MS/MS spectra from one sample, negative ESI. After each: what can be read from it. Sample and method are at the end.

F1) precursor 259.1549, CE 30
57.0344; 25 (C3H5O-),
59.0139; 92 (C2H3O2-),
66.8958; 14,
75.9312; 14,
87.0086; 100 (C3H3O3-),
99.0452; 39 (C5H7O2-),
111.0824; 20 (C7H11O-),
172.8659; 15,
196.9122; 17,
259.1559; 39 (C13H23O5- precursor)
Annotation: Composition C13H23O5-; not identified further. Elutes at 1.1 min.

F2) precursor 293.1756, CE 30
59.0138; 100 (C2H3O2-),
192.1158; 4,
193.1597; 43 (C13H21O-),
220.1471; 16 (C14H20O2-•),
221.1548; 54 (C14H21O2- loss of C3H4O2),
233.1035; 76,
234.1040; 4,
236.1054; 59 (C13H16O4-•),
249.1860; 21 (C16H25O2- loss of CO2),
293.1767; 51 (C17H25O4- precursor)
Annotation: C17H25O4-; most likely C17H26O4 as [M-H]-. No structure assigned. Elutes at 1.1 min.
Possible structures for C17H26O4 [M-H]- (probability): CC(C)(C)C1=CC(O)(CCC(=O)O)C=C(C(C)(C)C)C1=O (0.24) | (3,5-ditert-butyl-4-hydroxyphenyl) 3-hydroxypropanoate, CC(C)(C)c1cc(OC(=O)CCO)cc(C(C)(C)C)c1O (0.04) | CCOC(=O)C1=CC(O)(C(C)(C)C)C(=O)C(C(C)(C)C)=C1 (0.03) | other (0.69)

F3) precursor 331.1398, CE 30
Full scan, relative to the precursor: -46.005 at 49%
59.0138; 100 (C2H3O2-),
82.8678; 8,
87.0091; 14 (C3H3O3-),
112.9386; 6,
204.7748; 7,
271.1189; 17 (C13H19O6- loss of C2H4O2)
Annotation: Composition C15H23O8-; not identified further. Elutes at 1.1 min.

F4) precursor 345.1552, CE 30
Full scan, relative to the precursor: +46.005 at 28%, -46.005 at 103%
59.0138; 100 (C2H3O2-),
87.0089; 33 (C3H3O3-),
113.0606; 17 (C6H9O2-),
143.0721; 17 (C7H11O3-),
313.9562; 14,
345.1573; 38 (C16H25O8- precursor)
Annotation: Composition C16H25O8-; not identified further. Elutes at 1.2 min.

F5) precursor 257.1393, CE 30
56.0044; 14,
57.0348; 17 (C3H5O-),
59.0137; 18 (C2H3O2-),
73.0292; 19 (C3H5O2-),
82.8958; 16,
87.0089; 37 (C3H3O3-),
115.0408; 17 (C5H7O3-),
153.0925; 32 (C9H13O2-),
155.0723; 20 (C8H11O3-),
257.1402; 100 (C13H21O5- precursor)
Annotation: Composition C13H21O5-; not identified further. Elutes at 1.2 min.

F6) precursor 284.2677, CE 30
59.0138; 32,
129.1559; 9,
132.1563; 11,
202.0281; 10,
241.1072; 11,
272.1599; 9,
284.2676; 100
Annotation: No annotation. Elutes at 1.2 min.

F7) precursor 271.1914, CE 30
59.0138; 94 (C2H3O2-),
73.0295; 35 (C3H5O2-),
78.9694; 32,
87.0087; 79 (C3H3O3-),
95.9872; 32,
183.1030; 48 (C10H15O3- loss of C5H12O),
271.1928; 100 (C15H27O4- precursor)
Annotation: Composition C15H27O4-; not identified further. Elutes at 1.2 min.

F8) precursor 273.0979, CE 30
52.9264; 18,
59.0138; 100 (C2H3O2-),
79.9730; 17,
87.0089; 58 (C3H3O3-),
99.0445; 21 (C5H7O2-),
155.8622; 16,
213.0776; 72 (C10H13O5- loss of C2H4O2),
273.0988; 51 (C12H17O7- precursor)
Annotation: Composition C12H17O7-; not identified further. Elutes at 1.2 min.

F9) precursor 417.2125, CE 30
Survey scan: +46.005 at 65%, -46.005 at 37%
59.0139; 100 (C2H3O2-),
73.0296; 15 (C3H5O2-),
87.0093; 33 (C3H3O3-),
123.8403; 14
Annotation: Composition C20H33O9-; not identified further. Elutes at 1.2 min.

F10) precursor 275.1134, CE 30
59.0138; 100 (C2H3O2-),
69.0776; 23,
87.0090; 26 (C3H3O3-),
143.0715; 41 (C7H11O3-),
259.8260; 25,
275.1162; 37 (C12H19O7- precursor)
Annotation: Composition C12H19O7-; not identified further. Elutes at 1.2 min.

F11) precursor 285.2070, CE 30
59.0140; 33 (C2H3O2-),
71.9000; 16,
121.0294; 16 (C7H5O2-),
267.1971; 20 (C16H27O3- loss of H2O),
285.2064; 100 (C16H29O4- precursor)
Annotation: Composition C16H29O4-; not identified further. Elutes at 1.2 min.

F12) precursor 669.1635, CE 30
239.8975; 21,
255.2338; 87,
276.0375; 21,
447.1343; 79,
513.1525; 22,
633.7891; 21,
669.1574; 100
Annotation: No annotation. Elutes at 1.2 min.

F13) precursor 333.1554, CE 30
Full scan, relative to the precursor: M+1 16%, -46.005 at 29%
59.0138; 100 (C2H3O2-),
87.0088; 20 (C3H3O3-),
97.0658; 17 (C6H9O-),
113.0608; 24 (C6H9O2-),
243.7939; 12,
333.1544; 29 (C15H25O8- precursor)
Annotation: Composition C15H25O8-; not identified further. Elutes at 1.2 min.

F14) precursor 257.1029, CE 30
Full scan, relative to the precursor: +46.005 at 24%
56.9799; 31,
59.0136; 36 (C2H3O2-),
74.9635; 27,
87.0086; 80 (C3H3O3-),
146.8685; 35,
153.0922; 59 (C9H13O2-),
257.1034; 100 (C12H17O6- precursor)
Annotation: Composition C12H17O6-; not identified further. Elutes at 1.2 min.

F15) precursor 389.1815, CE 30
59.0138; 100 (C2H3O2-),
87.0090; 18 (C3H3O3-),
95.8701; 12,
127.0407; 12 (C6H7O3-),
267.8619; 13,
329.1599; 15 (C16H25O7- loss of C2H4O2)
Annotation: Composition C18H29O9-; not identified further. Elutes at 1.2 min.

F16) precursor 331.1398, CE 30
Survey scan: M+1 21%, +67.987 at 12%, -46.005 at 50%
59.0138; 100 (C2H3O2-),
87.0087; 17 (C3H3O3-),
271.1186; 14 (C13H19O6- loss of C2H4O2),
318.1728; 9
Annotation: Composition C15H23O8-; not identified further. Elutes at 1.2 min.

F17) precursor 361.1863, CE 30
57.0347; 21 (C3H5O-),
59.0138; 100 (C2H3O2-),
168.7956; 16
Annotation: Composition C17H29O8-; not identified further. Elutes at 1.3 min.

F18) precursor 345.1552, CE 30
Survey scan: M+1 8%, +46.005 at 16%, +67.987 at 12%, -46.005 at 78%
57.0343; 16 (C3H5O-),
59.0137; 100 (C2H3O2-),
87.0086; 42 (C3H3O3-),
172.7924; 15,
191.7853; 16,
217.8811; 17,
345.1546; 35 (C16H25O8- precursor)
Annotation: Composition C16H25O8-; not identified further. Elutes at 1.3 min.

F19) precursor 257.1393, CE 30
59.0140; 24 (C2H3O2-),
67.9992; 21,
87.0086; 38 (C3H3O3-),
153.0922; 34 (C9H13O2-),
257.1402; 100 (C13H21O5- precursor)
Annotation: Composition C13H21O5-; not identified further. Elutes at 1.3 min.

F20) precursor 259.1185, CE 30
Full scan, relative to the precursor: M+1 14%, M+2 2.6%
55.9235; 15,
59.0139; 72 (C2H3O2-),
79.9299; 18,
87.0086; 100 (C3H3O3-),
87.0467; 20,
99.0451; 19 (C5H7O2-),
143.0713; 25 (C7H11O3-),
259.1200; 86 (C12H19O6- precursor)
Annotation: Composition C12H19O6-; not identified further. Elutes at 1.3 min.

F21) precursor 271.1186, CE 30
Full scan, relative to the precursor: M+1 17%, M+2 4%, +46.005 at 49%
59.0139; 44 (C2H3O2-),
87.0090; 32 (C3H3O3-),
111.0452; 36 (C6H7O2-),
140.9478; 23,
271.1194; 100 (C13H19O6- precursor)
Annotation: Composition C13H19O6-; not identified further. Elutes at 1.3 min.

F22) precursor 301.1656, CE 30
59.0138; 100 (C2H3O2-),
70.0379; 24,
87.0088; 36 (C3H3O3-)
Annotation: Composition C15H25O6-; not identified further. Elutes at 1.3 min.

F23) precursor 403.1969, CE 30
50.0717; 24,
59.0140; 100 (C2H3O2-),
82.9957; 21,
97.0665; 26 (C6H9O-),
113.0609; 22 (C6H9O2-),
113.0971; 22 (C7H13O-),
176.0749; 20,
210.7973; 21,
227.7393; 22,
403.2014; 37 (C19H31O9- precursor)
Annotation: Composition C19H31O9-; not identified further. Elutes at 1.3 min.

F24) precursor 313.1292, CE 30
59.0139; 100 (C2H3O2-),
87.0083; 30 (C3H3O3-),
91.0220; 94
Annotation: Composition C15H21O7-; not identified further. This ion alone may not settle the call. Elutes at 1.3 min.

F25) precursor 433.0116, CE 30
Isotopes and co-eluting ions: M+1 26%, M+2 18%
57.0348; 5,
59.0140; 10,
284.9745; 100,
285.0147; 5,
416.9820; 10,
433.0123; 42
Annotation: Unassigned. Elutes at 1.3 min.

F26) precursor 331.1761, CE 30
59.0138; 100 (C2H3O2-),
77.1078; 8,
87.0090; 10 (C3H3O3-),
169.9802; 7,
271.1183; 17 (C13H19O6- loss of C3H8O),
331.1806; 13
Annotation: Composition C16H27O7-; not identified further. Elutes at 1.3 min.

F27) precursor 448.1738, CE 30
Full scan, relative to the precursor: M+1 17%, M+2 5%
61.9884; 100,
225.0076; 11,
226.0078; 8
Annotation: No annotation. Elutes at 1.3 min.

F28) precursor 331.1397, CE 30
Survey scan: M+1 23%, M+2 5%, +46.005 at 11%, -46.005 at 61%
59.0138; 100 (C2H3O2-),
87.0086; 8 (C3H3O3-),
127.0509; 7,
271.1209; 12
Annotation: Composition C15H23O8-; not identified further. Elutes at 1.3 min.

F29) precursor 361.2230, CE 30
59.0138; 100 (C2H3O2-),
113.0610; 11 (C6H9O2-),
301.0246; 25
Annotation: Composition C18H33O7-; not identified further. Elutes at 1.4 min.

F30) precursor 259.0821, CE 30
51.8964; 22,
59.0138; 57 (C2H3O2-),
78.9325; 19,
87.0087; 100 (C3H3O3-),
99.0446; 27 (C5H7O2-),
143.0718; 22 (C7H11O3-),
259.0852; 47 (C11H15O7- precursor)
Annotation: Composition C11H15O7-; not identified further. Elutes at 1.4 min.

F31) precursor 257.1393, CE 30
57.0348; 49 (C3H5O-),
59.0140; 58 (C2H3O2-),
73.0298; 48 (C3H5O2-),
83.0505; 56 (C5H7O-),
87.0091; 65 (C3H3O3-),
153.0921; 46 (C9H13O2-),
155.0719; 62 (C8H11O3-),
257.1405; 100 (C13H21O5- precursor)
Annotation: Composition C13H21O5-; not identified further. Elutes at 1.4 min.

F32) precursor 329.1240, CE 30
59.0139; 100 (C2H3O2-),
87.0090; 58 (C3H3O3-),
99.0460; 33 (C5H7O2-)
Annotation: Composition C15H21O8-; not identified further. Elutes at 1.4 min.

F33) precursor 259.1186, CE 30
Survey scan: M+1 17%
59.0139; 52 (C2H3O2-),
59.9701; 18,
87.0086; 100 (C3H3O3-),
99.0450; 22 (C5H7O2-),
109.0465; 16,
111.0810; 25 (C7H11O-),
113.0600; 20 (C6H9O2-),
125.8696; 16,
143.0724; 16,
170.9606; 16,
259.1192; 63 (C12H19O6- precursor)
Annotation: Composition C12H19O6-; not identified further. Elutes at 1.4 min.

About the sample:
Species: Caenorhabditis elegans
Acquired on: Thermo Orbitrap ID-X Tribrid
Study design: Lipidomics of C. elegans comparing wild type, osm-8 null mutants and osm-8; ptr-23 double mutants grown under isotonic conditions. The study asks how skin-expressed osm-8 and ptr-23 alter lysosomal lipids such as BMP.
Material: whole worms (day 1 adults)
Genotype: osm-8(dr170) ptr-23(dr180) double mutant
Method: negative mode lipidomics, C18
Medium: NGM plates with OP50, 51 mM NaCl
Time: day 1 adult
Data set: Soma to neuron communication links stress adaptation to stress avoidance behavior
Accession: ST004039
